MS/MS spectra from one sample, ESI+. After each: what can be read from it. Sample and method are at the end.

{"id": "F1", "pepmass": 353.3052, "z": "1+", "peak_mz": [335.295, 317.284, 151.148, 149.133, 137.133, 135.117, 133.101, 123.117, 121.101, 111.117, 109.101, 107.086, 97.101, 95.086, 93.070, 83.086, 81.070, 71.086, 69.070, 67.055, 57.070, 55.055], "abundance": [52, 9, 7, 6, 17, 11, 6, 33, 14, 5, 59, 7, 18, 98, 9, 23, 100, 9, 24, 51, 14, 9], "label": ["C22H39O2+ loss of H2O", "C22H37O+ loss of 2 H2O", "C11H19+", "C11H17+", "C10H17+", "C10H15+", "C10H13+", "C9H15+", "", "C8H15+", "C8H13+", "C8H11+", "C7H13+", "C7H11+", "C7H9+", "C6H11+", "C6H9+", "C5H11+", "C5H9+", "C5H7+", "C4H9+", "C4H7+"]}
Annotation: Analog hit: FA 18:1;O2 | [M+H-H2O]+ | delta +56.0626 | +C4H8. That gives C22H41O3+. Probably C4H8 more (longer chain); the site is not known. The formula is firmer than the structure. RT 5.5 min.

{"id": "F2", "pepmass": 345.3155, "z": "1+", "peak_mz": [345.315, 193.159, 191.143, 179.143, 167.143, 166.130, 165.128, 151.112, 149.133, 137.132, 135.117, 123.117, 121.102, 109.102, 107.086, 97.101, 95.085, 83.086, 81.070, 69.070, 57.070, 55.055], "abundance": [38, 14, 24, 45, 11, 6, 100, 20, 21, 23, 18, 19, 18, 24, 14, 13, 23, 23, 17, 22, 13, 13], "label": ["precursor", "C13H21O+", "C13H19O+", "C12H19O+", "C11H19O+", "", "C11H17O+", "C10H15O+", "C11H17+", "C10H17+", "C10H15+", "C9H15+", "", "C8H13+", "C8H11+", "C7H13+", "C7H11+", "C6H11+", "C6H9+", "C5H9+", "C4H9+", "C4H7+"]}
Annotation: Tentative composition C24H41O+. RT 5.5 min.

{"id": "F3", "pepmass": 423.3259, "z": "1+", "peak_mz": [423.326, 217.160, 195.122, 191.180, 163.148, 159.117, 149.132, 137.132, 135.117, 133.101, 123.117, 121.101, 119.086, 109.101, 107.086, 105.070, 95.086, 89.060, 83.086, 81.070, 69.070, 57.070], "abundance": [100, 9, 5, 15, 6, 5, 4, 5, 5, 5, 5, 8, 5, 11, 6, 4, 10, 6, 5, 9, 7, 7], "label": ["precursor", "C15H21O+", "", "C14H23+", "C12H19+", "C12H15+", "C11H17+", "C10H17+", "C10H15+", "C10H13+", "C9H15+", "", "C9H11+", "C8H13+", "C8H11+", "C8H9+", "C7H11+", "", "C6H11+", "C6H9+", "C5H9+", "C4H9+"]}
Annotation: Tentative composition C29H43O2+. RT 5.5 min.

{"id": "F4", "pepmass": 702.4793, "z": "1+", "peak_mz": [631.420, 461.327, 443.317, 421.296, 319.227, 301.216, 279.195, 261.185, 249.148, 217.123, 189.128, 167.107, 161.096, 149.096, 137.096, 125.096, 125.060, 123.080, 109.101, 107.086, 97.065, 75.044], "abundance": [13, 53, 14, 17, 19, 10, 26, 21, 9, 10, 12, 12, 11, 37, 12, 100, 27, 12, 12, 40, 13, 12], "label": ["C37H59O8+ loss of H9NO3", "", "", "C25H41O5+", "C20H31O3+", "C20H29O2+", "C17H27O3+", "C17H25O2+", "C15H21O3+", "C14H17O2+", "C13H17O+", "C10H15O2+", "C11H13O+", "C10H13O+", "C9H13O+", "C8H13O+", "C7H9O2+", "C8H11O+", "C8H13+", "C8H11+", "C6H9O+", "C3H7O2+"]}
Annotation: Ion C37H68NO11+, likely [M+NH4]+ of C37H64O11; structure open. RT 5.6 min.
Candidates for C37H64O11 [M+NH4]+, with the chance of each: CCC1(C2OC(C3OC(O)(CO)C(C)CC3C)CC2C)CCC(C2(C)CCC3(CC(O)C(C)C(C(C)C(OC)C(C)C(=O)OC)O3)O2)O1, p=12% | CCC1(C2OC(C3OC(CO)(OC)C(C)CC3C)CC2C)CCC(C2(C)CCC3(CC(O)C(C)C(C(C)C(OC)C(C)C(=O)O)O3)O2)O1, p=4% | CCC1(C2CCC(CC)(C3OC(C4OC(O)(CO)C(C)CC4C)CC3C)O2)CCC2(CC(O)C(C)C(C(C)C(OC)C(C)C(=O)O)O2)O1, p=3% | something else, p=81%

{"id": "F5", "pepmass": 325.2723, "z": "1+", "peak_mz": [325.272, 209.155, 184.889, 167.107, 149.133, 137.133, 135.117, 123.117, 121.101, 111.044, 109.101, 107.086, 97.101, 95.086, 93.070, 85.101, 83.086, 81.070, 71.086, 69.070, 57.070, 55.055], "abundance": [84, 7, 26, 17, 16, 8, 22, 19, 20, 100, 34, 21, 29, 44, 9, 8, 37, 37, 20, 36, 30, 8], "label": ["precursor", "C13H21O2+", "", "C10H15O2+", "C11H17+", "C10H17+", "C10H15+", "C9H15+", "", "", "C8H13+", "C8H11+", "C7H13+", "C7H11+", "C7H9+", "C6H13+", "C6H11+", "C6H9+", "C5H11+", "C5H9+", "C4H9+", "C4H7+"]}
Annotation: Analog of FA 16:1; mass difference +70.0419, +C4H6O. Likely C20H36O3, observed as [M+H]+. The scaffold is a hypothesis. RT 5.5 min.

{"id": "F6", "pepmass": 335.2939, "z": "1+", "peak_mz": [335.295, 173.133, 149.133, 149.024, 137.133, 135.117, 123.117, 123.081, 121.102, 109.101, 107.086, 97.101, 97.065, 95.086, 93.069, 83.086, 81.070, 71.086, 69.070, 67.055, 57.070, 55.055], "abundance": [36, 9, 11, 7, 9, 9, 25, 7, 10, 55, 12, 12, 21, 100, 10, 30, 89, 24, 34, 50, 12, 9], "label": ["precursor", "C13H17+", "C11H17+", "", "C10H17+", "C10H15+", "C9H15+", "C8H11O+", "", "C8H13+", "C8H11+", "C7H13+", "C6H9O+", "C7H11+", "C7H9+", "C6H11+", "C6H9+", "C5H11+", "C5H9+", "C5H7+", "C4H9+", "C4H7+"]}
Annotation: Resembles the [M+H-H2O]+ spectrum of FA 20:2;O (m/z 307.2632); the precursor differs by +C2H4. Ion formula C22H39O2+. Likely change: C2H4 more (chain two carbons longer, or two methyls). The scaffold is a hypothesis. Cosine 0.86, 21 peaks. Co-elutes with F1, which gives this ion as a fragment: possibly formed in the source. RT 5.5 min.

{"id": "F7", "pepmass": 628.4423, "z": "1+", "peak_mz": [575.396, 557.383, 461.327, 421.296, 403.284, 279.196, 261.184, 207.138, 167.107, 149.096, 139.112, 137.096, 133.086, 125.096, 123.081, 121.065, 109.101, 107.086, 95.086, 93.070, 89.060, 81.070], "abundance": [12, 23, 21, 28, 11, 29, 22, 16, 11, 34, 8, 44, 26, 100, 11, 34, 14, 40, 7, 9, 41, 7], "label": ["C34H55O7+ loss of 2 H2O + NH3", "C34H53O6+ loss of H9NO3", "", "C25H41O5+", "", "C17H27O3+", "C17H25O2+", "C13H19O2+", "C10H15O2+", "C10H13O+", "C9H15O+", "C9H13O+", "", "C8H13O+", "C8H11O+", "C8H9O+", "C8H13+", "C8H11+", "C7H11+", "C7H9+", "", "C6H9+"]}
Annotation: Ion C34H62NO9+, likely [M+NH4]+ of C34H58O9; structure open. RT 5.3 min.
Candidates for C34H58O9 [M+NH4]+, with the chance of each: CCC(C(=O)C(C)C(O)C(C)C1OC(O)(CC(=O)O)C(C)CC1C)C1OC(C)(C23OC(CC)C(CC)(CC2C)O3)CC1C, p=7% | CCC(=O)C(C)C1OC2(CCC(C)(C3CCC(CC)(C4OC(C5OC(O)(CO)C(C)CC5C)CC4C)O3)O2)CC(O)C1C, p=6% | something else, p=87%

{"id": "F8", "pepmass": 337.3464, "z": "1+", "peak_mz": [337.345, 251.888, 125.933, 123.117, 111.117, 109.101, 97.101, 95.086, 85.101, 81.070, 71.086, 69.070, 67.055, 57.071], "abundance": [100, 7, 6, 9, 9, 13, 13, 39, 25, 31, 36, 10, 7, 15], "label": ["precursor", "", "", "C9H15+", "C8H15+", "C8H13+", "C7H13+", "C7H11+", "C6H13+", "C6H9+", "C5H11+", "C5H9+", "C5H7+", "C4H9+"]}
Annotation: Ion formula C23H45O+; adduct and structure open. RT 6.3 min.

{"id": "F9", "pepmass": 383.3521, "z": "1+", "peak_mz": [336.896, 207.852, 163.834, 110.105, 109.101, 97.101, 95.086, 83.086, 81.070, 80.948, 71.086, 69.070, 67.055, 57.070, 56.001], "abundance": [6, 3, 3, 4, 100, 4, 13, 3, 15, 6, 3, 4, 7, 4, 2], "label": ["", "", "", "", "C8H13+", "", "C7H11+", "", "C6H9+", "", "", "C5H9+", "C5H7+", "", ""]}
Annotation: Ion C24H47O3+, likely [M+H]+ of C24H46O3; structure open. Likely class: Fatty Acyls. RT 5.8 min.

{"id": "F10", "pepmass": 612.4109, "z": "1+", "peak_mz": [397.259, 229.921, 200.136, 199.133, 181.122, 177.112, 163.111, 143.071, 135.117, 125.096, 125.060, 109.101, 107.086, 95.086, 93.070, 89.060, 85.065, 81.070, 73.029, 69.070, 59.061, 57.070], "abundance": [15, 3, 5, 100, 21, 4, 4, 6, 5, 6, 4, 5, 12, 4, 5, 13, 6, 5, 18, 4, 4, 16], "label": ["C22H37O6+", "", "", "C11H19O3+", "C11H17O2+", "", "", "C7H11O3+", "C10H15+", "C8H13O+", "C7H9O2+", "C8H13+", "C8H11+", "C7H11+", "C7H9+", "", "C5H9O+", "C6H9+", "C3H5O2+", "C5H9+", "", "C4H9+"]}
Annotation: Ion C33H58NO9+, likely [M+NH4]+ of C33H54O9; structure open. Likely class: Macrolides and analogues. RT 5.7 min.
Candidates for C33H54O9 [M+NH4]+, with the chance of each: CCC1CC2CCC(O2)C(C)C(=O)OC(CC)CC2CCC(O2)C(C)C(=O)OC(CC)CC2CCC(O2)C(C)C(=O)O1 (in silico), p=16% | something else, p=84%

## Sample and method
Source given for the study: environmental samples
Mass spectrometer: Q Exactive
Preparation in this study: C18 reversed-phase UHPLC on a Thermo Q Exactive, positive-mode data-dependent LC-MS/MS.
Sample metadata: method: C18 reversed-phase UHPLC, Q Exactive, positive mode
Title: EMP 500 Metabolomics
